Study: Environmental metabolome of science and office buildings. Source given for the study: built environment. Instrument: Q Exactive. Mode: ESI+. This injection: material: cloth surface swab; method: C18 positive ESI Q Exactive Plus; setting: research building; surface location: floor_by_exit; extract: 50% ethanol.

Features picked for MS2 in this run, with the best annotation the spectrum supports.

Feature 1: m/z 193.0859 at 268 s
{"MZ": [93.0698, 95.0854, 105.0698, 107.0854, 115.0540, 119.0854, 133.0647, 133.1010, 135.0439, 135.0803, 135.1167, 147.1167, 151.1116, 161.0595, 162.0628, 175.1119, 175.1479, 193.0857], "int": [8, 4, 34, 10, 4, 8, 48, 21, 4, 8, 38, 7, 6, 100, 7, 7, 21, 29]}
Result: The ion is C11H13O3+. Estimated probability 1.00.
Peak assignments: 93.0698: C7H9+ | 95.0854: C7H11+ loss of C4H2O3 | 105.0698: C8H9+ loss of C3H4O3 | 107.0854: C8H11+ loss of C3H2O3 | 115.0540: C9H7+ loss of C2H6O3 | 119.0854: C9H11+ loss of C2H2O3 | 133.0647: C9H9O+ loss of C2H4O2 | 135.0439: C8H7O2+ loss of C3H6O | 135.0803: C9H11O+ loss of C2H2O2 | 161.0595: C10H9O2+ loss of CH4O | 193.0857: precursor

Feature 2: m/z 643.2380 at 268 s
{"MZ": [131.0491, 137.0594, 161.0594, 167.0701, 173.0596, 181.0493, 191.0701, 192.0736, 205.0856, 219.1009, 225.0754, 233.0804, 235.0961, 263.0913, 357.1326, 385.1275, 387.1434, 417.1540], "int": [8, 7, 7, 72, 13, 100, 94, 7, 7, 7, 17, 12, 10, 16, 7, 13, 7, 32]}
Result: Ion C33H39O13+, likely [M+H]+ of C33H38O13; structure open. Estimated probability 0.88.
Peak assignments: 131.0491: C9H7O+ | 137.0594: C8H9O2+ | 161.0594: C10H9O2+ | 167.0701: C9H11O3+ | 173.0596: C11H9O2+ | 181.0493: C9H9O4+ | 191.0701: C11H11O3+ | 205.0856: C12H13O3+ | 219.1009: C13H15O3+ | 225.0754: C11H13O5+ | 233.0804: C13H13O4+ | 235.0961: C13H15O4+ | 263.0913: C14H15O5+ | 357.1326: C20H21O6+ | 385.1275: C21H21O7+ | 387.1434: C21H23O7+ | 417.1540: C22H25O8+

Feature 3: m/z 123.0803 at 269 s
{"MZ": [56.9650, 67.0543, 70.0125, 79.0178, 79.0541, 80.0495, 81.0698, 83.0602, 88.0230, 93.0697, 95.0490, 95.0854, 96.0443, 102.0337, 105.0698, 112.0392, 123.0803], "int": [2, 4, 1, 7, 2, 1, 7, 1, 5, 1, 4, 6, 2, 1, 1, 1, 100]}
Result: Ion C8H11O+, likely [M+H]+ of C8H10O; structure open. Estimated probability 0.94.
Peak assignments: 67.0543: C5H7+ loss of C3H4O | 79.0178: C5H3O+ loss of C3H8 | 79.0541: C6H7+ loss of C2H4O | 81.0698: C6H9+ loss of C2H2O | 93.0697: C7H9+ loss of CH2O | 95.0490: C6H7O+ loss of C2H4 | 95.0854: C7H11+ loss of CO | 105.0698: C8H9+ loss of H2O | 123.0803: precursor

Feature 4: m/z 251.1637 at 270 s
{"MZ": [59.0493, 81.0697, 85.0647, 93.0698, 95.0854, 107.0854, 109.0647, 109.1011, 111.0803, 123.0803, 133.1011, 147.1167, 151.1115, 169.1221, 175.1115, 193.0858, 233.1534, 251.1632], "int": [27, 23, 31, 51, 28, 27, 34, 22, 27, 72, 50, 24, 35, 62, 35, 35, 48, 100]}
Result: The ion is C15H23O3+. Estimated probability 1.00.
Peak assignments: 59.0493: C3H7O+ | 81.0697: C6H9+ | 85.0647: C5H9O+ | 93.0698: C7H9+ | 95.0854: C7H11+ | 107.0854: C8H11+ | 109.0647: C7H9O+ | 109.1011: C8H13+ | 111.0803: C7H11O+ | 123.0803: C8H11O+ | 133.1011: C10H13+ | 147.1167: C11H15+ | 151.1115: C10H15O+ | 169.1221: C10H17O2+ loss of C5H6O | 175.1115: C12H15O+ loss of C3H8O2 | 193.0858: C11H13O3+ loss of C4H10 | 233.1534: C15H21O2+ loss of H2O | 251.1632: precursor

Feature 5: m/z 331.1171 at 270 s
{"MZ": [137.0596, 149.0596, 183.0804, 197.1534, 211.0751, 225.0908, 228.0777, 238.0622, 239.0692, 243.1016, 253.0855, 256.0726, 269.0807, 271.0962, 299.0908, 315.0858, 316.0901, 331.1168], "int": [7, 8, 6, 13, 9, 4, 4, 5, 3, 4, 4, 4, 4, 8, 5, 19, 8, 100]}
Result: Ion C18H19O6+, likely [M+H]+ of C18H18O6; structure open. Estimated probability 0.91.
Peak assignments: 137.0596: C8H9O2+ | 149.0596: C9H9O2+ | 183.0804: C13H11O+ | 211.0751: C14H11O2+ | 225.0908: C15H13O2+ | 228.0777: C14H12O3+• | 238.0622: C15H10O3+• | 239.0692: C15H11O3+ loss of C3H8O3 | 243.1016: C15H15O3+ loss of C3H4O3 | 253.0855: C16H13O3+ loss of C2H6O3 | 256.0726: C15H12O4+• | 269.0807: C16H13O4+ loss of C2H6O2 | 271.0962: C16H15O4+ loss of C2H4O2 | 299.0908: C17H15O5+ loss of CH4O | 315.0858: C17H15O6+ loss of CH4 | 331.1168: precursor

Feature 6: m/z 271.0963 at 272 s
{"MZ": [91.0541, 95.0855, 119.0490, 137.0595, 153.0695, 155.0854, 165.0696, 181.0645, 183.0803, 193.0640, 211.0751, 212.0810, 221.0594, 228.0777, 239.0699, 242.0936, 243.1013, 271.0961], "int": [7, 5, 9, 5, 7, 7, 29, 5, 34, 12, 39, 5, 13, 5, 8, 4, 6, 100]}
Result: The ion is C16H15O4+. Class: Stilbenes. Estimated probability 1.00.
Peak assignments: 91.0541: C7H7+ | 119.0490: C8H7O+ | 137.0595: C8H9O2+ | 153.0695: C12H9+ | 155.0854: C12H11+ | 165.0696: C13H9+ | 181.0645: C13H9O+ loss of C3H6O3 | 183.0803: C13H11O+ loss of C3H4O3 | 193.0640: C14H9O+ loss of C2H6O3 | 211.0751: C14H11O2+ loss of C2H4O2 | 221.0594: C15H9O2+ loss of CH6O2 | 228.0777: C14H12O3+• | 239.0699: C15H11O3+ loss of CH4O | 242.0936: C15H14O3+• | 243.1013: C15H15O3+ loss of CO | 271.0961: precursor

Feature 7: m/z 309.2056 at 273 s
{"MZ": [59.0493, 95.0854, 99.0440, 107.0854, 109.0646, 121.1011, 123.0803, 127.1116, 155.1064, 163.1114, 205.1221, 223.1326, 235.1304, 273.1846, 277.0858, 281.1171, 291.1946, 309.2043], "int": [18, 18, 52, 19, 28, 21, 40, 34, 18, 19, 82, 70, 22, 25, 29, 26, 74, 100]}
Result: The ion is C18H29O4+. Estimated probability 0.99.
Peak assignments: 59.0493: C3H7O+ | 95.0854: C7H11+ | 99.0440: C5H7O2+ | 107.0854: C8H11+ | 109.0646: C7H9O+ | 121.1011: C9H13+ | 123.0803: C8H11O+ | 127.1116: C8H15O+ | 155.1064: C9H15O2+ | 163.1114: C11H15O+ | 205.1221: C13H17O2+ | 223.1326: C13H19O3+ loss of C5H10O | 273.1846: C18H25O2+ loss of 2 H2O | 291.1946: C18H27O3+ loss of H2O | 309.2043: precursor

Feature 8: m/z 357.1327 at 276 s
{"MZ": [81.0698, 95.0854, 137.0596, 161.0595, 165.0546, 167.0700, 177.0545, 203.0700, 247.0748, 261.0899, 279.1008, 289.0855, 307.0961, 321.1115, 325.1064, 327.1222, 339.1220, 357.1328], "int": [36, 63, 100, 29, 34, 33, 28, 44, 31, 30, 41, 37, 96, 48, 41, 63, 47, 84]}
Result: The ion is C20H21O6+. Estimated probability 1.00.
Peak assignments: 81.0698: C6H9+ | 95.0854: C7H11+ | 137.0596: C8H9O2+ | 161.0595: C10H9O2+ | 165.0546: C9H9O3+ | 167.0700: C9H11O3+ | 177.0545: C10H9O3+ | 203.0700: C12H11O3+ | 247.0748: C17H11O2+ | 261.0899: C18H13O2+ loss of C2H8O4 | 279.1008: C18H15O3+ loss of C2H6O3 | 289.0855: C19H13O3+ loss of CH8O3 | 307.0961: C19H15O4+ loss of CH6O2 | 321.1115: C20H17O4+ loss of 2 H2O | 325.1064: C19H17O5+ loss of CH4O | 327.1222: C19H19O5+ loss of CH2O | 339.1220: C20H19O5+ loss of H2O | 357.1328: precursor

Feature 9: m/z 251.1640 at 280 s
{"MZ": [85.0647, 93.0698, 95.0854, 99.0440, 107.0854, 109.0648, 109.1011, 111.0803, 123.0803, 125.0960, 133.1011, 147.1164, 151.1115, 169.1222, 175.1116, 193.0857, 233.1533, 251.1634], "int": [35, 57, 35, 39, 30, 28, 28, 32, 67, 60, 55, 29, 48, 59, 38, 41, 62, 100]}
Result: Ion C15H23O3+, likely [M+H]+ of C15H22O3; structure open. Estimated probability 0.85.
Structure candidates for C15H22O3 [M+H]+, most likely first: 2-cis,4-trans-xanthoxin, CC(C=CC12OC1(C)CC(O)CC2(C)C)=CC=O, p=40% | CC(C=CC12OC(CC1(C)C)CC2(C)O)=CC=O, p=9% | pentadeca-3,12-diene-2,8,14-trione, CC(=O)C=CCCCC(=O)CCCC=CC(C)=O, p=8% | CC(=O)C=CC1C(C2(C)CCC(=O)O2)CC1(C)C, p=7% | [(2E)-2,6-dimethyl-10-oxoundeca-2,6,8-trienyl] acetate, CC(=O)C=CC=C(C)CCC=C(C)COC(C)=O, p=5% | none of these, p=31%
Peak assignments: 85.0647: C5H9O+ | 93.0698: C7H9+ | 95.0854: C7H11+ | 99.0440: C5H7O2+ | 107.0854: C8H11+ | 109.0648: C7H9O+ | 109.1011: C8H13+ | 111.0803: C7H11O+ | 123.0803: C8H11O+ | 125.0960: C8H13O+ | 133.1011: C10H13+ | 147.1164: C11H15+ | 151.1115: C10H15O+ | 169.1222: C10H17O2+ loss of C5H6O | 175.1116: C12H15O+ loss of C3H8O2 | 193.0857: C11H13O3+ loss of C4H10 | 233.1533: C15H21O2+ loss of H2O | 251.1634: precursor

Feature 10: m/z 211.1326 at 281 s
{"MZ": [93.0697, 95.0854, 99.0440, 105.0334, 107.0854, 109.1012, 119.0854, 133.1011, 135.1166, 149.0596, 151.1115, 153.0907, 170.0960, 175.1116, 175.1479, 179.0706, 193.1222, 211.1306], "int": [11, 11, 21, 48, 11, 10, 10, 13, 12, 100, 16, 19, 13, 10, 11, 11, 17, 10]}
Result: The ion is C12H19O3+. Estimated probability 1.00.
Peak assignments: 93.0697: C7H9+ | 95.0854: C7H11+ | 99.0440: C5H7O2+ | 105.0334: C7H5O+ | 107.0854: C8H11+ | 109.1012: C8H13+ | 119.0854: C9H11+ loss of C3H8O3 | 133.1011: C10H13+ loss of C2H6O3 | 135.1166: C10H15+ loss of C2H4O3 | 149.0596: C9H9O2+ loss of C3H10O | 151.1115: C10H15O+ loss of C2H4O2 | 153.0907: C9H13O2+ loss of C3H6O | 175.1116: C12H15O+ loss of 2 H2O | 193.1222: C12H17O2+ loss of H2O | 211.1306: precursor

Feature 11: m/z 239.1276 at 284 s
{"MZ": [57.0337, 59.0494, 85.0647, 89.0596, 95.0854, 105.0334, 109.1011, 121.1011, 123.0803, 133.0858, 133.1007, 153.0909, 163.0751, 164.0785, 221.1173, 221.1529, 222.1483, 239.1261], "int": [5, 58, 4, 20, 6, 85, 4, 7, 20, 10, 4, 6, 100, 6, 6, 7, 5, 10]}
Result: Ion C13H19O4+, likely [M+H]+ of C13H18O4; structure open. Estimated probability 0.99.
Structure candidates for C13H18O4 [M+H]+, most likely first: 1-(2-hydroxypropoxy)propan-2-yl benzoate, CC(O)COCC(C)OC(=O)c1ccccc1, p=10% | none of these, p=90%
Peak assignments: 57.0337: C3H5O+ | 59.0494: C3H7O+ | 85.0647: C5H9O+ | 89.0596: C4H9O2+ | 95.0854: C7H11+ | 105.0334: C7H5O+ | 109.1011: C8H13+ | 121.1011: C9H13+ | 123.0803: C8H11O+ | 133.0858: C6H13O3+ | 153.0909: C9H13O2+ loss of C4H6O2 | 163.0751: C10H11O2+ loss of C3H8O2 | 221.1173: C13H17O3+ loss of H2O | 239.1261: precursor

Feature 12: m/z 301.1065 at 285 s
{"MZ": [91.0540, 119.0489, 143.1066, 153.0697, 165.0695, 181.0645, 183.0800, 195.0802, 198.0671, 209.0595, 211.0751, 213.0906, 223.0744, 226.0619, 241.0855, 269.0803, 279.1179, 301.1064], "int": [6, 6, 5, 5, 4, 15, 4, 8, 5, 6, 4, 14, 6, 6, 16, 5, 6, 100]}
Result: Ion C17H17O5+, likely [M+H]+ of C17H16O5; structure open. Estimated probability 0.93.
Peak assignments: 91.0540: C7H7+ | 119.0489: C8H7O+ | 153.0697: C12H9+ | 165.0695: C13H9+ | 181.0645: C13H9O+ | 183.0800: C13H11O+ | 195.0802: C14H11O+ | 198.0671: C13H10O2+• | 209.0595: C14H9O2+ loss of C3H8O3 | 211.0751: C14H11O2+ loss of C3H6O3 | 213.0906: C14H13O2+ loss of C3H4O3 | 223.0744: C15H11O2+ loss of C2H6O3 | 226.0619: C14H10O3+• | 241.0855: C15H13O3+ loss of C2H4O2 | 269.0803: C16H13O4+ loss of CH4O | 301.1064: precursor

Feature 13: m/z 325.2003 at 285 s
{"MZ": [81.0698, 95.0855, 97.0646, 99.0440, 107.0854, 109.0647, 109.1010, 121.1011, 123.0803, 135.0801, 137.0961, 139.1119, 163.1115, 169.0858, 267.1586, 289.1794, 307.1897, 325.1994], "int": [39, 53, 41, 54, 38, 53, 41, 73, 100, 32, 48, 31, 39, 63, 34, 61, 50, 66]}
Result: The ion is C18H29O5+. Estimated probability 0.99.
Peak assignments: 81.0698: C6H9+ | 95.0855: C7H11+ | 97.0646: C6H9O+ | 99.0440: C5H7O2+ | 107.0854: C8H11+ | 109.0647: C7H9O+ | 109.1010: C8H13+ | 121.1011: C9H13+ | 123.0803: C8H11O+ | 135.0801: C9H11O+ | 137.0961: C9H13O+ | 139.1119: C9H15O+ | 163.1115: C11H15O+ | 169.0858: C9H13O3+ | 267.1586: C15H23O4+ loss of C3H6O | 289.1794: C18H25O3+ loss of 2 H2O | 307.1897: C18H27O4+ loss of H2O | 325.1994: precursor

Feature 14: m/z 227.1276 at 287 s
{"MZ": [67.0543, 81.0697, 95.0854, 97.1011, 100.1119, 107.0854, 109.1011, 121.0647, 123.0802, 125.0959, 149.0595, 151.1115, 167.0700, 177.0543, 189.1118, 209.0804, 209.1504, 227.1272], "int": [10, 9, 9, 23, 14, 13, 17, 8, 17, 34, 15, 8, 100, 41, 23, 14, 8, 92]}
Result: The ion is C12H19O4+. May be an in-source fragment. Estimated probability 0.99.
Peak assignments: 67.0543: C5H7+ | 81.0697: C6H9+ | 95.0854: C7H11+ | 97.1011: C7H13+ | 107.0854: C8H11+ | 109.1011: C8H13+ | 121.0647: C8H9O+ | 123.0802: C8H11O+ | 125.0959: C8H13O+ | 149.0595: C9H9O2+ loss of C3H10O2 | 151.1115: C10H15O+ loss of C2H4O3 | 167.0700: C9H11O3+ loss of C3H8O | 189.1118: C9H17O4+ loss of C3H2 | 227.1272: precursor

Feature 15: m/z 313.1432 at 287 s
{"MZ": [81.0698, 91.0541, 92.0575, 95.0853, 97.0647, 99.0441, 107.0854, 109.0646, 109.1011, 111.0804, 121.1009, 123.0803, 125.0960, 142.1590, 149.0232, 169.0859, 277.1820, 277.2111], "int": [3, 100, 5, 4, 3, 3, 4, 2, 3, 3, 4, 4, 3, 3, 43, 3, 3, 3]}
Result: [M+H]+ of C19H20O4: Benzyl butyl phthalate, CCCCOC(=O)c1ccccc1C(=O)OCc1ccccc1, or an isomer much like it. Class: Benzene and substituted derivatives. Estimated probability 0.91.
Structure candidates for C19H20O4 [M+H]+, most likely first: Benzyl butyl phthalate, CCCCOC(=O)c1ccccc1C(=O)OCc1ccccc1, p=45% | none of these, p=55%
Peak assignments: 91.0541: C7H7+ | 95.0853: C7H11+ | 149.0232: C8H5O3+

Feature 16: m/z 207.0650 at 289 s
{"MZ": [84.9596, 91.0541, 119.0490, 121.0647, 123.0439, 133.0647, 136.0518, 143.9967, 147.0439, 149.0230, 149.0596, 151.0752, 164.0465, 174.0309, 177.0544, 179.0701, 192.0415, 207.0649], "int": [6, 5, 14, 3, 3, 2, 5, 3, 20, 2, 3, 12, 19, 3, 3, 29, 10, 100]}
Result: Ion C11H11O4+, likely [M+H]+ of C11H10O4; structure open. Estimated probability 0.97.
Peak assignments: 91.0541: C7H7+ | 119.0490: C8H7O+ loss of C3H4O3 | 121.0647: C8H9O+ loss of C3H2O3 | 123.0439: C7H7O2+ loss of C4H4O2 | 133.0647: C9H9O+ loss of C2H2O3 | 136.0518: C8H8O2+• | 147.0439: C9H7O2+ loss of C2H4O2 | 149.0230: C8H5O3+ loss of C3H6O | 149.0596: C9H9O2+ loss of C2H2O2 | 151.0752: C9H11O2+ loss of C2O2 | 164.0465: C9H8O3+• | 177.0544: C10H9O3+ loss of CH2O | 179.0701: C10H11O3+ loss of CO | 192.0415: C10H8O4+• | 207.0649: precursor

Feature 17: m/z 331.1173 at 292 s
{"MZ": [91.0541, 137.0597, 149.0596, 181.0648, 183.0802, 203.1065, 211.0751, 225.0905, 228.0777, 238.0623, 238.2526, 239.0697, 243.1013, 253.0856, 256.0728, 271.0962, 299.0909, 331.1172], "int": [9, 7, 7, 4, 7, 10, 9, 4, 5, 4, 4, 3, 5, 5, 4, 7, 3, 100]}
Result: Ion C18H19O6+, likely [M+H]+ of C18H18O6; structure open. Estimated probability 0.88.
Peak assignments: 91.0541: C7H7+ | 137.0597: C8H9O2+ | 149.0596: C9H9O2+ | 181.0648: C13H9O+ | 183.0802: C13H11O+ | 203.1065: C13H15O2+ | 211.0751: C14H11O2+ | 225.0905: C15H13O2+ | 228.0777: C14H12O3+• | 238.0623: C15H10O3+• | 239.0697: C15H11O3+ loss of C3H8O3 | 243.1013: C15H15O3+ loss of C3H4O3 | 253.0856: C16H13O3+ loss of C2H6O3 | 256.0728: C15H12O4+• | 271.0962: C16H15O4+ loss of C2H4O2 | 299.0909: C17H15O5+ loss of CH4O | 331.1172: precursor

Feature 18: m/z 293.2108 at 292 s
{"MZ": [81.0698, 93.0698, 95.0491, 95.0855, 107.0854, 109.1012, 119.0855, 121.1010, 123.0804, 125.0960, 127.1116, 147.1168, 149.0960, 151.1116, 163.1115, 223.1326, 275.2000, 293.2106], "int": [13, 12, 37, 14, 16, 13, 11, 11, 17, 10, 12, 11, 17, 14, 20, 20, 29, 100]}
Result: The ion is C18H29O3+. Estimated probability 1.00.
Peak assignments: 81.0698: C6H9+ | 93.0698: C7H9+ | 95.0491: C6H7O+ | 95.0855: C7H11+ | 107.0854: C8H11+ | 109.1012: C8H13+ | 119.0855: C9H11+ | 121.1010: C9H13+ | 123.0804: C8H11O+ | 125.0960: C8H13O+ | 127.1116: C8H15O+ | 147.1168: C11H15+ | 149.0960: C10H13O+ | 151.1116: C10H15O+ | 163.1115: C11H15O+ | 223.1326: C13H19O3+ loss of C5H10 | 275.2000: C18H27O2+ loss of H2O | 293.2106: precursor

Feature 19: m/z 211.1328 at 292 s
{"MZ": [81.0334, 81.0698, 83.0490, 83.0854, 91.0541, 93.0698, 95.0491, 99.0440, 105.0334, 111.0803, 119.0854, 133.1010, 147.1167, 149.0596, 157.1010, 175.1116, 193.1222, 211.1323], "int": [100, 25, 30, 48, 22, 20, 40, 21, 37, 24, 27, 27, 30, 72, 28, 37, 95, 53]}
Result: The ion is C12H19O3+. Estimated probability 1.00.
Peak assignments: 81.0334: C5H5O+ | 81.0698: C6H9+ | 83.0490: C5H7O+ | 83.0854: C6H11+ | 91.0541: C7H7+ | 93.0698: C7H9+ | 95.0491: C6H7O+ | 99.0440: C5H7O2+ | 105.0334: C7H5O+ | 111.0803: C7H11O+ | 119.0854: C9H11+ loss of C3H8O3 | 133.1010: C10H13+ loss of C2H6O3 | 147.1167: C11H15+ loss of CH2O2 + H2O | 149.0596: C9H9O2+ loss of C3H10O | 157.1010: C12H13+ loss of 3 H2O | 175.1116: C12H15O+ loss of 2 H2O | 193.1222: C12H17O2+ loss of H2O | 211.1323: precursor

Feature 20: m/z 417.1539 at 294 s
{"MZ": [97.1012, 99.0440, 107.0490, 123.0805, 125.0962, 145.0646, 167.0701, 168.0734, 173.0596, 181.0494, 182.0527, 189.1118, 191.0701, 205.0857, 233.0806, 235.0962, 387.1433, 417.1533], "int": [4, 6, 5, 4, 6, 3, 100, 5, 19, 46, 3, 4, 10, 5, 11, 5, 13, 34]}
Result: The ion is C22H25O8+. Class: Furanoid lignans. Estimated probability 1.00.
Peak assignments: 97.1012: C7H13+ | 99.0440: C5H7O2+ | 107.0490: C7H7O+ | 125.0962: C8H13O+ | 167.0701: C9H11O3+ | 173.0596: C11H9O2+ | 181.0494: C9H9O4+ | 191.0701: C11H11O3+ | 205.0857: C12H13O3+ | 233.0806: C13H13O4+ | 235.0962: C13H15O4+ | 387.1433: C21H23O7+ loss of CH2O | 417.1533: precursor

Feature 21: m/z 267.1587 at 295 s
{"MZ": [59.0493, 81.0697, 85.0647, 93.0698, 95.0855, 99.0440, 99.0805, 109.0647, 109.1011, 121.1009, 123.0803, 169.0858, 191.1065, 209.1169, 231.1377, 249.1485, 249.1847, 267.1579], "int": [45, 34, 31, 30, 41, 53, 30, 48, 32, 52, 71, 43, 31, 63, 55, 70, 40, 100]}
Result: The ion is C15H23O4+. Estimated probability 1.00.
Peak assignments: 59.0493: C3H7O+ | 81.0697: C6H9+ | 85.0647: C5H9O+ | 93.0698: C7H9+ | 95.0855: C7H11+ | 99.0440: C5H7O2+ | 99.0805: C6H11O+ | 109.0647: C7H9O+ | 109.1011: C8H13+ | 121.1009: C9H13+ | 123.0803: C8H11O+ | 169.0858: C9H13O3+ loss of C6H10O | 191.1065: C12H15O2+ loss of C3H8O2 | 209.1169: C12H17O3+ loss of C3H6O | 231.1377: C15H19O2+ loss of 2 H2O | 249.1485: C15H21O3+ loss of H2O | 267.1579: precursor

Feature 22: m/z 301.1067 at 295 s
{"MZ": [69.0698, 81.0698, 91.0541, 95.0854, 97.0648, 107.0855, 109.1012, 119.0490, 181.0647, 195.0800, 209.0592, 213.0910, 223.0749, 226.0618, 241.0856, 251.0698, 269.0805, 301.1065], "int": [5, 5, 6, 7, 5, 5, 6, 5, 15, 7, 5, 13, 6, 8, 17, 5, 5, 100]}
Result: Ion C17H17O5+, likely [M+H]+ of C17H16O5; structure open. Estimated probability 0.93.
Peak assignments: 69.0698: C5H9+ | 81.0698: C6H9+ | 91.0541: C7H7+ | 95.0854: C7H11+ | 97.0648: C6H9O+ | 107.0855: C8H11+ | 119.0490: C8H7O+ | 181.0647: C13H9O+ | 195.0800: C14H11O+ | 209.0592: C14H9O2+ loss of C3H8O3 | 213.0910: C14H13O2+ loss of C3H4O3 | 223.0749: C15H11O2+ loss of C2H6O3 | 226.0618: C14H10O3+• | 241.0856: C15H13O3+ loss of C2H4O2 | 251.0698: C16H11O3+ loss of CH6O2 | 269.0805: C16H13O4+ loss of CH4O | 301.1065: precursor

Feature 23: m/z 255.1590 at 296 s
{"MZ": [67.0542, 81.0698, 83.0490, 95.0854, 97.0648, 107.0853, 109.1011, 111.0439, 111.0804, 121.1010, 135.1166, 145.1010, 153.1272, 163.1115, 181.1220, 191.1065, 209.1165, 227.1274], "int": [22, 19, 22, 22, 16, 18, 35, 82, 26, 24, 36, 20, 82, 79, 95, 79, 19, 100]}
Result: The ion is C14H23O4+. Estimated probability 1.00.
Peak assignments: 67.0542: C5H7+ | 81.0698: C6H9+ | 83.0490: C5H7O+ | 95.0854: C7H11+ | 97.0648: C6H9O+ | 107.0853: C8H11+ | 109.1011: C8H13+ | 111.0439: C6H7O2+ | 111.0804: C7H11O+ | 121.1010: C9H13+ | 135.1166: C10H15+ | 145.1010: C11H13+ | 153.1272: C10H17O+ | 163.1115: C11H15O+ loss of C3H8O3 | 181.1220: C11H17O2+ loss of C3H6O2 | 191.1065: C12H15O2+ loss of C2H8O2 | 209.1165: C12H17O3+ loss of C2H6O | 227.1274: C12H19O4+ loss of C2H4

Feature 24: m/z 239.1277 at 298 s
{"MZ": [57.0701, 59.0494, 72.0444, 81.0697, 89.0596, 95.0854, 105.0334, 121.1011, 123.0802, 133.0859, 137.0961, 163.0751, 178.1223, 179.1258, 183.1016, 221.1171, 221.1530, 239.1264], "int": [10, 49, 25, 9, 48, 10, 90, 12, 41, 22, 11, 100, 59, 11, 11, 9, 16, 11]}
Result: Ion C13H19O4+, likely [M+H]+ of C13H18O4; structure open. Estimated probability 0.92.
Peak assignments: 57.0701: C4H9+ | 59.0494: C3H7O+ | 81.0697: C6H9+ | 89.0596: C4H9O2+ | 95.0854: C7H11+ | 105.0334: C7H5O+ | 121.1011: C9H13+ | 123.0802: C8H11O+ | 133.0859: C6H13O3+ | 137.0961: C9H13O+ | 163.0751: C10H11O2+ loss of C3H8O2 | 183.1016: C10H15O3+ loss of C3H4O | 221.1171: C13H17O3+ loss of H2O | 239.1264: precursor

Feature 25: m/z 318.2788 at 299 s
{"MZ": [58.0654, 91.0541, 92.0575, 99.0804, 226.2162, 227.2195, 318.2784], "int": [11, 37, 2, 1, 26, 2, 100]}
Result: The ion is C21H36NO+. Estimated probability 1.00.
Peak assignments: 58.0654: C3H8N+ | 91.0541: C7H7+ | 226.2162: C14H28NO+ loss of C7H8 | 318.2784: precursor

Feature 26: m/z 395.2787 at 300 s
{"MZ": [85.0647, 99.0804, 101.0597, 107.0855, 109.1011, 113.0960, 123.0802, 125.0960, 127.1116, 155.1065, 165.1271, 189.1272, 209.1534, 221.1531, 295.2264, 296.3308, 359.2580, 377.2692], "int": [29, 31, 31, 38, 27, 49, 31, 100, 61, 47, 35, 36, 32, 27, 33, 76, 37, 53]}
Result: The ion is C23H39O5+. Estimated probability 0.98.
Peak assignments: 85.0647: C5H9O+ | 99.0804: C6H11O+ | 101.0597: C5H9O2+ | 107.0855: C8H11+ | 109.1011: C8H13+ | 113.0960: C7H13O+ | 123.0802: C8H11O+ | 125.0960: C8H13O+ | 127.1116: C8H15O+ | 155.1065: C9H15O2+ | 165.1271: C11H17O+ | 189.1272: C13H17O+ | 209.1534: C13H21O2+ | 221.1531: C14H21O2+ | 295.2264: C18H31O3+ | 359.2580: C23H35O3+ loss of 2 H2O | 377.2692: C23H37O4+ loss of H2O

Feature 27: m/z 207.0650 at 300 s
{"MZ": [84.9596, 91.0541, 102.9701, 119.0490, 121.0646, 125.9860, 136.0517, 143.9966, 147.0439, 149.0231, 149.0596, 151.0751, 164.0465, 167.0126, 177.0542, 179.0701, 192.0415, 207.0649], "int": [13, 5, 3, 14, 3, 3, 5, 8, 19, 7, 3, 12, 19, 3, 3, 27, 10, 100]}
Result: The ion is C11H11O4+. Estimated probability 1.00.
Peak assignments: 91.0541: C7H7+ | 119.0490: C8H7O+ loss of C3H4O3 | 121.0646: C8H9O+ loss of C3H2O3 | 136.0517: C8H8O2+• | 147.0439: C9H7O2+ loss of C2H4O2 | 149.0231: C8H5O3+ loss of C3H6O | 149.0596: C9H9O2+ loss of C2H2O2 | 151.0751: C9H11O2+ loss of C2O2 | 164.0465: C9H8O3+• | 177.0542: C10H9O3+ loss of CH2O | 179.0701: C10H11O3+ loss of CO | 192.0415: C10H8O4+• | 207.0649: precursor

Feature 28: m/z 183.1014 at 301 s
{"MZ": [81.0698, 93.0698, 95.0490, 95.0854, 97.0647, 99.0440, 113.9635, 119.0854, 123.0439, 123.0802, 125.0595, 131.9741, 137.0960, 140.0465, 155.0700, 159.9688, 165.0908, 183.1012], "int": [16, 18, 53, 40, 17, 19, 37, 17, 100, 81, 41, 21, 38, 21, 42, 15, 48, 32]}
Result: The ion is C10H15O3+. Estimated probability 1.00.
Peak assignments: 81.0698: C6H9+ | 93.0698: C7H9+ loss of C3H6O3 | 95.0490: C6H7O+ loss of C4H8O2 | 95.0854: C7H11+ loss of C3H4O3 | 97.0647: C6H9O+ loss of C4H6O2 | 99.0440: C5H7O2+ loss of C5H8O | 119.0854: C9H11+ loss of CH2O2 + H2O | 123.0439: C7H7O2+ loss of C3H8O | 123.0802: C8H11O+ loss of C2H4O2 | 125.0595: C7H9O2+ loss of C3H6O | 137.0960: C9H13O+ loss of CH2O2 | 140.0465: C7H8O3+• | 155.0700: C8H11O3+ loss of C2H4 | 165.0908: C10H13O2+ loss of H2O | 183.1012: precursor

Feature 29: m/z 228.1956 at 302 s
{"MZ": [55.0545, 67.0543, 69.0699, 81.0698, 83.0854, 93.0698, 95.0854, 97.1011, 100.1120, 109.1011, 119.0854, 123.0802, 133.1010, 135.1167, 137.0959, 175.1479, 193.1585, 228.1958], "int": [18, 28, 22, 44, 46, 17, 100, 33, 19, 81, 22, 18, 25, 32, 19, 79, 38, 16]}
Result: The ion is C13H26NO2+. Estimated probability 1.00.
Peak assignments: 55.0545: C4H7+ | 67.0543: C5H7+ | 69.0699: C5H9+ | 81.0698: C6H9+ | 83.0854: C6H11+ | 93.0698: C7H9+ | 95.0854: C7H11+ | 97.1011: C7H13+ | 100.1120: C6H14N+ | 109.1011: C8H13+ | 119.0854: C9H11+ | 123.0802: C8H11O+ | 133.1010: C10H13+ loss of C3H13NO2 | 135.1167: C10H15+ loss of C3H11NO2 | 175.1479: C13H19+ loss of 2 H2O + NH3 | 193.1585: C13H21O+ loss of H2O + NH3 | 228.1958: precursor
